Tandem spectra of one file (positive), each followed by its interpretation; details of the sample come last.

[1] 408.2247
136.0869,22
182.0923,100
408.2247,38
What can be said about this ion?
Unassigned. Retention 3.6 min.

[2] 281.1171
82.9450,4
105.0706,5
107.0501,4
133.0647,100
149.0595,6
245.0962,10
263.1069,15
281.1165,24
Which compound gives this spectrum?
Assigned ions: 263.1069 C18H15O2+, 245.0962 C18H13O+, 133.0647 C9H9O+. The ion is C18H17O3+. Likely class: Furanoid lignans. Retention 3.6 min.
Possible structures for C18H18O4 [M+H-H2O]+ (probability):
  Enterolactone, O=C1OCC(Cc2cccc(O)c2)C1Cc1cccc(O)c1, p=30%
  not listed, p=70%

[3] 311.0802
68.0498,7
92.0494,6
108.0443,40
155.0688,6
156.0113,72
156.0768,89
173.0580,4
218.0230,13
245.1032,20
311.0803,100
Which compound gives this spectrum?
Assigned ions: 245.1032 C12H13N4O2+, 156.0768 C6H10N3O2+, 156.0113 C6H6NO2S+, 108.0443 C6H6NO+. Sulfadimethoxine, C12H14N4O4S, [M+H]+, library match (level 2). SMILES COc1cc(NS(=O)(=O)c2ccc(N)cc2)nc(OC)n1 The spectrum does not separate it from Sulfadoxine (COc1ncnc(NS(=O)(=O)c2ccc(N)cc2)c1OC). Retention 3.6 min.

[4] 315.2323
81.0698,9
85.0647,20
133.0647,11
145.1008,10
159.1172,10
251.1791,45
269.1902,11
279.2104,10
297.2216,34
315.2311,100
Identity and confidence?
Peaks explained: 297.2216 C21H29O+, 251.1791 C19H23+. The ion is C21H31O2+. Likely class: Steroids and steroid derivatives. Retention 3.6 min.
Possible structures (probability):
  7-Dehydropregnenolone, CC(=O)C1CCC2C3=CC=C4CC(O)CCC4(C)C3CCC12C as [M+H]+, p=18%
  CC12CCC(O)C=C1C=CC1C2CCC2(C)C1CCC21CCO1 as [M+H]+, p=7%
  Alfaxalone, CC(=O)C1CCC2C3CCC4CC(O)CCC4(C)C3C(=O)CC12C as [M+H-H2O]+, p=5%
  not listed, p=70%

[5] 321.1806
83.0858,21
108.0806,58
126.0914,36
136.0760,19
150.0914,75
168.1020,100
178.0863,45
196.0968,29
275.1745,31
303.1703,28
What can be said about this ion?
Fragments: 168.1020 C9H14NO2+, 150.0914 C9H12NO+. Ion C17H25N2O4+, likely [M+H]+ of C17H24N2O4; structure open. Retention 3.7 min.

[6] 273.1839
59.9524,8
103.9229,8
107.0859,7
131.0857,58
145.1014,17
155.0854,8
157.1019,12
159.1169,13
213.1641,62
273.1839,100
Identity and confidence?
Fragments: 213.1641 C16H21+, 131.0857 C10H11+. The ion is C18H25O2+. Retention 3.7 min.
Possible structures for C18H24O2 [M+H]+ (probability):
  CC1(CC(=O)O)CCCC2(C)c3ccccc3CCC12 (in silico), p=9%
  COC(=O)C1(C)CCCC2(C)c3ccccc3CCC12, p=4%
  Cc1ccc2c(c1)C1(C)CCCC(C)(C(=O)O)C1CC2, p=3%
  not listed, p=84%

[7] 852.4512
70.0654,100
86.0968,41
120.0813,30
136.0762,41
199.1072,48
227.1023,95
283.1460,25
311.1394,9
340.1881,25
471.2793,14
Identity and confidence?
Assigned ions: 227.1023 C10H15N2O4+, 199.1072 C9H15N2O3+, 70.0654 C4H8N+. Ion C43H62N7O11+, likely [M+H]+ of C43H61N7O11; structure open. Retention 3.7 min.

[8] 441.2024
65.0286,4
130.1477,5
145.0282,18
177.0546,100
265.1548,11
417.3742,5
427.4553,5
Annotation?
C24H28N2O6, seen as [M+H]+; assigned to Diferuloyl putrescine, COc1cc(C=CC(=O)NCCCCNC(=O)C=Cc2ccc(O)c(OC)c2)ccc1O. Likely class: Cinnamic acids and derivatives. Retention 3.8 min.
Possible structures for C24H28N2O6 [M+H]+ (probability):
  Diferuloyl putrescine, COc1cc(C=CC(=O)NCCCCNC(=O)C=Cc2ccc(O)c(OC)c2)ccc1O, p=92%
  not listed, p=8%

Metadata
Sample origin: Rattus
MS platform: Q Exactive
Preparation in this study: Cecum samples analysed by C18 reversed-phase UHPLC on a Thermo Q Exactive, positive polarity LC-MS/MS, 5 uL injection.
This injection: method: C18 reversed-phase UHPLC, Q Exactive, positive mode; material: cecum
Data set: SEED - Rat Cecum
